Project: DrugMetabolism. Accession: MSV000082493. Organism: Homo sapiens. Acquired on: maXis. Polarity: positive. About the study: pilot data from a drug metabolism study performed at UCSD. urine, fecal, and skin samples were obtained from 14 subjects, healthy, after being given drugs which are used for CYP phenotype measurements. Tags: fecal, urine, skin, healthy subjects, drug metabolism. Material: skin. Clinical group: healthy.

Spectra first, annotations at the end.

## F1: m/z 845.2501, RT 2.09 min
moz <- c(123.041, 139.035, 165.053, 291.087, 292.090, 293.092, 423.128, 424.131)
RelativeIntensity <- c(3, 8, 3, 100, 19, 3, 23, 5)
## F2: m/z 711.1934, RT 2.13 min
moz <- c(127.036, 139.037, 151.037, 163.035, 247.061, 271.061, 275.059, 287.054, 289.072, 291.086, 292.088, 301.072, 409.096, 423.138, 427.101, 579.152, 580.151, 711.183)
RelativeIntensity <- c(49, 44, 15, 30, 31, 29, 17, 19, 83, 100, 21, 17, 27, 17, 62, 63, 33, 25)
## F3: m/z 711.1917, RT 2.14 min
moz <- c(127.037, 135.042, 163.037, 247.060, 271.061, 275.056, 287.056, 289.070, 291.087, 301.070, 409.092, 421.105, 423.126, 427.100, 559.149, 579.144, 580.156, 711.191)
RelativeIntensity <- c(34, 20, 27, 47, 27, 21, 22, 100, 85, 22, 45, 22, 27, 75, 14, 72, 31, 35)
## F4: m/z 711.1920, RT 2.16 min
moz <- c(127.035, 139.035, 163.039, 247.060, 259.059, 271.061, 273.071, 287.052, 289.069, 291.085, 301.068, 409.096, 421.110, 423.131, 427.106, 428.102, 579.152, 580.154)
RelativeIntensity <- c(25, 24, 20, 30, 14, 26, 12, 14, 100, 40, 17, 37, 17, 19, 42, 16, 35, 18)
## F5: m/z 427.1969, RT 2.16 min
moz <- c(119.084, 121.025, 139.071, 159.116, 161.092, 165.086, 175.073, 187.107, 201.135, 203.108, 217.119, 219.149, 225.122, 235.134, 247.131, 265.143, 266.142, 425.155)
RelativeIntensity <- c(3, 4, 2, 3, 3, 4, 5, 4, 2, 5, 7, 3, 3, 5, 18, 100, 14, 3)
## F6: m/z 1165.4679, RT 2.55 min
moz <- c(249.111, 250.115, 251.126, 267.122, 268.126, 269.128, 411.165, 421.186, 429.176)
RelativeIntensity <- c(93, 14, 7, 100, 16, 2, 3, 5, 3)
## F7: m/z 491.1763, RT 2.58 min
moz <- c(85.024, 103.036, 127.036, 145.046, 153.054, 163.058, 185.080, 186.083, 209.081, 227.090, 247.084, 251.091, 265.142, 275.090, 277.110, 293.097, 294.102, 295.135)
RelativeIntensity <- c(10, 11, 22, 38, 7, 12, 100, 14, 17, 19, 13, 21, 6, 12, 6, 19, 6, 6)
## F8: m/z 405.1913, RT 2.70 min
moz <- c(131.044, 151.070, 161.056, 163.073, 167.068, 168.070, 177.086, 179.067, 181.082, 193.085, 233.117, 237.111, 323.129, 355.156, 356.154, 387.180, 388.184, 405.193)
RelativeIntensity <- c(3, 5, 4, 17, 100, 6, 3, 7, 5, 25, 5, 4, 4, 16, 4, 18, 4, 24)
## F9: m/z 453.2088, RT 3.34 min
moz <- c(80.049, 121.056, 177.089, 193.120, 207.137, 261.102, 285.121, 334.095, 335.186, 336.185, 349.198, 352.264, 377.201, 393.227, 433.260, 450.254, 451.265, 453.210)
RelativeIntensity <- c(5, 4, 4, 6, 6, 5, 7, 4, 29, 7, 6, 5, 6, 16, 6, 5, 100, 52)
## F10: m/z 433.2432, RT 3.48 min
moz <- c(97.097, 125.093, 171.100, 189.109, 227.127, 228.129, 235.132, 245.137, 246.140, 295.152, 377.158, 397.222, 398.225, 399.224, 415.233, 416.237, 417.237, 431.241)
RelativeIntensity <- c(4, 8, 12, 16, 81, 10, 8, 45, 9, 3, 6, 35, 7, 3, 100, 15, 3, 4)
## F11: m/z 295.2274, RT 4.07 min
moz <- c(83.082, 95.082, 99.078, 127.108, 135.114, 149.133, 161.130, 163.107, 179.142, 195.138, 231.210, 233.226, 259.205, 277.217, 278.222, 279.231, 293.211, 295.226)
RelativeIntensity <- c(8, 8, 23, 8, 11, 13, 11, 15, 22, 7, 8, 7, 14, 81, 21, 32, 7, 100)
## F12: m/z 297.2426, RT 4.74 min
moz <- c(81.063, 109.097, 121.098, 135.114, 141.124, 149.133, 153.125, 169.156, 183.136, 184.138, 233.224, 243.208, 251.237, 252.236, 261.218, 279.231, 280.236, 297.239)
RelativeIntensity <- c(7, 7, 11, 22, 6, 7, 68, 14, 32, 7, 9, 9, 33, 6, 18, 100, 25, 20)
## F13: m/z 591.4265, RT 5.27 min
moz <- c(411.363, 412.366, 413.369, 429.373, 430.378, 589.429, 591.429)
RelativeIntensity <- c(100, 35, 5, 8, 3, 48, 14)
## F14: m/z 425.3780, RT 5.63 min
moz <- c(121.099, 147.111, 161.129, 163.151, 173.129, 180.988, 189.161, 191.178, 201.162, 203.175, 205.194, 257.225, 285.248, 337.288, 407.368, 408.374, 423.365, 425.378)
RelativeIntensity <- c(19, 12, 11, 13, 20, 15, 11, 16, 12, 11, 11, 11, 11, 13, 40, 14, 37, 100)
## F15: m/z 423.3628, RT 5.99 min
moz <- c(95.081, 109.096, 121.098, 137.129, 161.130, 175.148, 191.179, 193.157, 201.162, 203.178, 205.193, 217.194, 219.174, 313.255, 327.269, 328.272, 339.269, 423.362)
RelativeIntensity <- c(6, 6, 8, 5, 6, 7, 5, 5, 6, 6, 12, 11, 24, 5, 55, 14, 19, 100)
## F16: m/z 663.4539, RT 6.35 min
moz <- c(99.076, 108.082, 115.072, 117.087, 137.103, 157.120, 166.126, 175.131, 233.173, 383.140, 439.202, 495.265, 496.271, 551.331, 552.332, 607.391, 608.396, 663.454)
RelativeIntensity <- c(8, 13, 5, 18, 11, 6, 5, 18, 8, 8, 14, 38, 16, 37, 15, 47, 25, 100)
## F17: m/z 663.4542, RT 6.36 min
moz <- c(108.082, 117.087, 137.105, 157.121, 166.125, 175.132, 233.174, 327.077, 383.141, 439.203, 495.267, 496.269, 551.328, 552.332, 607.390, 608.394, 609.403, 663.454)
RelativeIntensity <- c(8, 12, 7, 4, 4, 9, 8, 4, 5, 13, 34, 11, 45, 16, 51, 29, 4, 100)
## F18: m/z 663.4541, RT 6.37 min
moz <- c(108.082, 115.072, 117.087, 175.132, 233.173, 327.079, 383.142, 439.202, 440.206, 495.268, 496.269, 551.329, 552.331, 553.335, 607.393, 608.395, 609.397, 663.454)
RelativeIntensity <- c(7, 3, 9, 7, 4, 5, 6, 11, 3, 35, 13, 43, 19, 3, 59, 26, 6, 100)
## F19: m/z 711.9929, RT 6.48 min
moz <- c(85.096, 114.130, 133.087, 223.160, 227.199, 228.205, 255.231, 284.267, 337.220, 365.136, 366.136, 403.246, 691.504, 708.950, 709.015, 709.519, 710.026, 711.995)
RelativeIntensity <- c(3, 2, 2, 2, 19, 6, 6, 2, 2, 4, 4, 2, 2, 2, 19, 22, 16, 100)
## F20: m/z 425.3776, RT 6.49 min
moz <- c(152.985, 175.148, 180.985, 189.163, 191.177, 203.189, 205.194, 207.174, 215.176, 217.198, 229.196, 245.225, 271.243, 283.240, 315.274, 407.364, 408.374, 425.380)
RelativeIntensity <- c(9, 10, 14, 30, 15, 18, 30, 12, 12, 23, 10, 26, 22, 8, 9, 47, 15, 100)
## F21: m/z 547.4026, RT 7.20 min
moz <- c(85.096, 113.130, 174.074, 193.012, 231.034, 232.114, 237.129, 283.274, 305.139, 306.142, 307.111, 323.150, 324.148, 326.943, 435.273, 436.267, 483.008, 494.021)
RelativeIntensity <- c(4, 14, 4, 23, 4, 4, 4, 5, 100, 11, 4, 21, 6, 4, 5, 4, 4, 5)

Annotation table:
F1 (845.2501): The ion is C40H45O20+. Class: Flavonoids. (p = 0.94).
Peak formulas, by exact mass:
- 291.087 C15H15O6+
Chance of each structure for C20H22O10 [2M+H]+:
- Oc1ccc(C2Oc3cc(OC4OCC(O)C(O)C4O)cc(O)c3CC2O)cc1O, p=0.30
- OCC1OC(Oc2cc(O)c3c(c2)OC(c2ccc(O)c(O)c2)C(O)C3)C(O)C1O, p=0.08
- other, p=0.62
F2 (711.1934): C35H35O16+; most likely C35H34O16 as [M+H]+. No structure assigned. Class: Flavonoids.
Peak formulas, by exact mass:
- 711.183 C35H35O16+ (precursor)
- 579.152 C30H27O12+
- 427.101 C22H19O9+
- 423.138 C24H23O7+
- 409.096 C15H21O13+
- 301.072 C16H13O6+
- 291.086 C15H15O6+
- 287.054 C15H11O6+
- 275.059 C7H15O11+
- 271.061 C15H11O5+
- 247.061 C13H11O5+
- 151.037 C8H7O3+
- 139.037 C7H7O3+
Chance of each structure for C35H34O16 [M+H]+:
- Oc1cc(O)c2c(c1)OC(c1ccc(O)c(O)c1)C(OC1OCC(O)C(O)C1O)C2c1c(O)cc(O)c2c1OC(c1ccc(O)c(O)c1)C(O)C2 (in silico), p=0.09
- Oc1cc(O)c2c(c1)OC(c1ccc(O)c(O)c1)C(O)C2c1c(OC2OCC(O)C(O)C2O)cc(O)c2c1OC(c1ccc(O)c(O)c1)C(O)C2, p=0.07
- other, p=0.84
F3 (711.1917): C35H35O16+; most likely C35H34O16 as [M+H]+. No structure assigned. Class: Flavonoids.
Peak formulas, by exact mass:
- 711.191 C35H35O16+ (precursor)
- 579.144 C30H27O12+
- 427.100 C22H19O9+
- 423.126 C20H23O10+
- 421.105 C27H17O5+
- 301.070 C16H13O6+
- 291.087 C15H15O6+
- 289.070 C15H13O6+
- 287.056 C15H11O6+
- 275.056 C14H11O6+
- 271.061 C15H11O5+
- 247.060 C13H11O5+
- 163.037 C9H7O3+
- 127.037 C6H7O3+
Chance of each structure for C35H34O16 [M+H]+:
- Oc1cc(O)c2c(c1)OC(c1ccc(O)c(O)c1)C(OC1OCC(O)C(O)C1O)C2c1c(O)cc(O)c2c1OC(c1ccc(O)c(O)c1)C(O)C2 (in silico), p=0.09
- Oc1cc(O)c2c(c1)OC(c1ccc(O)c(O)c1)C(O)C2c1c(OC2OCC(O)C(O)C2O)cc(O)c2c1OC(c1ccc(O)c(O)c1)C(O)C2, p=0.07
- other, p=0.84
F4 (711.1920): C35H35O16+; most likely C35H34O16 as [M+H]+. No structure assigned. (p = 0.96).
Peak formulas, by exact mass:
- 579.152 C30H27O12+
- 427.106 C15H23O14+
- 421.110 C20H21O10+
- 409.096 C15H21O13+
- 301.068 C16H13O6+
- 291.085 C15H15O6+
- 289.069 C15H13O6+
- 287.052 C15H11O6+
- 271.061 C15H11O5+
- 259.059 C14H11O5+
- 247.060 C13H11O5+
- 163.039 C9H7O3+
Chance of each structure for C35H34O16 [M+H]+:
- Oc1cc(O)c2c(c1)OC(c1ccc(O)c(O)c1)C(OC1OCC(O)C(O)C1O)C2c1c(O)cc(O)c2c1OC(c1ccc(O)c(O)c1)C(O)C2 (in silico), p=0.09
- Oc1cc(O)c2c(c1)OC(c1ccc(O)c(O)c1)C(O)C2c1c(OC2OCC(O)C(O)C2O)cc(O)c2c1OC(c1ccc(O)c(O)c1)C(O)C2, p=0.07
- other, p=0.84
F5 (427.1969): C21H31O9+; most likely C21H30O9 as [M+H]+. No structure assigned.
Peak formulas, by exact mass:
- 265.143 C15H21O4+
- 247.131 C15H19O3+
- 235.134 C14H19O3+
- 217.119 C14H17O2+
- 175.073 C11H11O2+
F6 (1165.4679): The ion is C56H77O26+. Class: Lignan glycosides. (p = 1.00).
Peak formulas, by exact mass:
- 267.122 C14H19O5+
- 251.126 C14H19O4+
- 249.111 C14H17O4+
Chance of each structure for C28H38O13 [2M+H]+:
- Lyoniresinol 9'-glucoside, COc1cc(C2c3c(cc(OC)c(O)c3OC)CC(CO)C2COC2OC(CO)C(O)C(O)C2O)cc(OC)c1O, p=0.30
- Lyoniresinol 9-glucoside, COc1cc(C2c3c(cc(OC)c(O)c3OC)CC(COC3OC(CO)C(O)C(O)C3O)C2CO)cc(OC)c1O, p=0.12
- COc1cc(C2c3c(cc(OC)c(OC)c3O)CC(COC3OC(CO)C(O)C(O)C3O)C2CO)cc(O)c1OC, p=0.03
- other, p=0.55
F7 (491.1763): C21H31O13+; most likely C21H30O13 as [M+H]+. No structure assigned.
Peak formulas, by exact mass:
- 295.135 C12H23O8+
- 265.142 C15H21O4+
- 251.091 C13H15O5+
- 227.090 C11H15O5+
- 209.081 C11H13O4+
- 185.080 C9H13O4+
- 163.058 C6H11O5+
- 153.054 C8H9O3+
Chance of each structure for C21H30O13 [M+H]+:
- COc1cc(OC2OC(COC(=O)CC(C)(O)CC(=O)O)C(O)C(O)C2O)cc(OC)c1OC (in silico), p=0.15
- other, p=0.85
F8 (405.1913): The ion is C22H29O7+. (p = 1.00).
Peak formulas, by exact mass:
- 405.193 C22H29O7+ (precursor)
- 387.180 C22H27O6+
- 355.156 C21H23O5+
- 237.111 C13H17O4+
- 233.117 C14H17O3+
- 193.085 C11H13O3+
- 167.068 C9H11O3+
- 163.073 C10H11O2+
F9 (453.2088): No annotation.
F10 (433.2432): Ion formula probably C21H37O9+.
Peak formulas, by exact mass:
- 415.233 C21H35O8+
- 397.222 C21H33O7+
- 245.137 C12H21O5+
- 235.132 C14H19O3+
- 227.127 C12H19O4+
- 171.100 C9H15O3+
F11 (295.2274): The ion is C18H31O3+. (p = 1.00).
Peak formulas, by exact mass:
- 295.226 C18H31O3+ (precursor)
- 277.217 C18H29O2+
- 259.205 C18H27O+
- 233.226 C17H29+
- 231.210 C17H27+
- 195.138 C12H19O2+
- 179.142 C12H19O+
- 149.133 C11H17+
F12 (297.2426): C18H33O3+; most likely C18H32O3 as [M+H]+. No structure assigned.
Peak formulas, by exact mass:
- 297.239 C18H33O3+ (precursor)
- 279.231 C18H31O2+
- 261.218 C18H29O+
- 251.237 C17H31O+
- 243.208 C18H27+
- 233.224 C17H29+
- 183.136 C11H19O2+
- 153.125 C10H17O+
- 149.133 C11H17+
F13 (591.4265): C35H59O7+; most likely C35H58O7 as [M+H]+. No structure assigned.
Peak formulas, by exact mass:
- 591.429 C35H59O7+ (precursor)
- 429.373 C29H49O2+
- 411.363 C29H47O+
Chance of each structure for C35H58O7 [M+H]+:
- CCC(CCC(C)C1CCC2C3C(=O)C=C4CC(OC5OC(CO)C(O)C(O)C5O)CCC4(C)C3CCC12C)C(C)C, p=0.47
- other, p=0.53
F14 (425.3780): The ion is C30H49O+.
Peak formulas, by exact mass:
- 425.378 C30H49O+ (precursor)
- 407.368 C30H47+
- 337.288 C25H37+
- 257.225 C19H29+
- 205.194 C15H25+
- 201.162 C15H21+
- 191.178 C14H23+
- 189.161 C14H21+
- 121.099 C9H13+
F15 (423.3628): Ion formula probably C30H47O+.
Peak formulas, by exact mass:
- 423.362 C30H47O+ (precursor)
- 339.269 C24H35O+
- 327.269 C23H35O+
- 219.174 C15H23O+
- 217.194 C16H25+
- 205.193 C15H25+
- 203.178 C15H23+
- 201.162 C15H21+
- 193.157 C13H21O+
- 191.179 C14H23+
- 175.148 C13H19+
F16 (663.4539): Level 3: C42H63O4P | [M+H]+ | Tris(2,4-di-tert-butylphenyl)phosphate or isomer | CC(C)(C)c1ccc(OP(=O)(Oc2ccc(C(C)(C)C)cc2C(C)(C)C)Oc2ccc(C(C)(C)C)cc2C(C)(C)C)c(C(C)(C)C)c1. (Organic acids and derivatives / Organic phosphoric acids and derivatives).
Peak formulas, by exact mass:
- 663.454 C42H64O4P+ (precursor)
- 607.391 C38H56O4P+
- 551.331 C34H48O4P+
- 495.265 C30H40O4P+
- 439.202 C26H32O4P+
- 383.140 C22H24O4P+
F17 (663.4542): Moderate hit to Tris(2,4-di-tert-butylphenyl)phosphate, CC(C)(C)c1cc(C(C)(C)C)ccc1OP(=O)(Oc1ccc(C(C)(C)C)cc1C(C)(C)C)Oc1ccc(C(C)(C)C)cc1C(C)(C)C; C42H63O4P as [M+H]+. The formula is firmer than the structure.
Peak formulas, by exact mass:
- 663.454 C42H64O4P+ (precursor)
- 609.403 C38H58O4P+
- 607.390 C38H56O4P+
- 551.328 C34H48O4P+
- 495.267 C30H40O4P+
- 439.203 C26H32O4P+
- 383.141 C22H24O4P+
F18 (663.4541): Neutral formula C42H63O4P ([M+H]+); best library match Tris(2,4-di-tert-butylphenyl)phosphate, SMILES CC(C)(C)c1ccc(OP(=O)(Oc2ccc(C(C)(C)C)cc2C(C)(C)C)Oc2ccc(C(C)(C)C)cc2C(C)(C)C)c(C(C)(C)C)c1. (Organic phosphoric acids and derivatives).
Peak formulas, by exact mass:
- 663.454 C42H64O4P+ (precursor)
- 607.393 C38H56O4P+
- 551.329 C34H48O4P+
- 495.268 C30H40O4P+
- 439.202 C26H32O4P+
- 383.142 C22H24O4P+
F19 (711.9929): No confident match or formula.
F20 (425.3776): The ion is C30H49O+. (p = 0.96).
Peak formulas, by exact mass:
- 425.380 C30H49O+ (precursor)
- 407.364 C30H47+
- 283.240 C21H31+
- 271.243 C20H31+
- 245.225 C18H29+
- 229.196 C17H25+
- 207.174 C14H23O+
- 205.194 C15H25+
- 191.177 C14H23+
- 189.163 C14H21+
- 175.148 C13H19+
F21 (547.4026): C33H55O6+; most likely C33H54O6 as [M+H]+. No structure assigned. Class: Benzene and substituted derivatives.
Peak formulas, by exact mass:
- 435.273 C25H39O6+
- 323.150 C17H23O6+
- 305.139 C17H21O5+
- 193.012 C9H5O5+
Chance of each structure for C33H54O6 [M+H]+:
- Tris(2-ethylhexyl)trimellitate, CCCCC(CC)COC(=O)c1ccc(C(=O)OCC(CC)CCCC)c(C(=O)OCC(CC)CCCC)c1, p=0.30
- trioctyl benzene-1,2,4-tricarboxylate, CCCCCCCCOC(=O)c1ccc(C(=O)OCCCCCCCC)c(C(=O)OCCCCCCCC)c1, p=0.19
- tris(2-methylheptyl) benzene-1,2,4-tricarboxylate, CCCCCC(C)COC(=O)c1ccc(C(=O)OCC(C)CCCCC)c(C(=O)OCC(C)CCCCC)c1, p=0.15
- CCCCCC(C)COC(=O)c1ccc(C(=O)OCCC(C)CCCC)c(C(=O)OCCCCC(C)CC)c1, p=0.03
- other, p=0.33
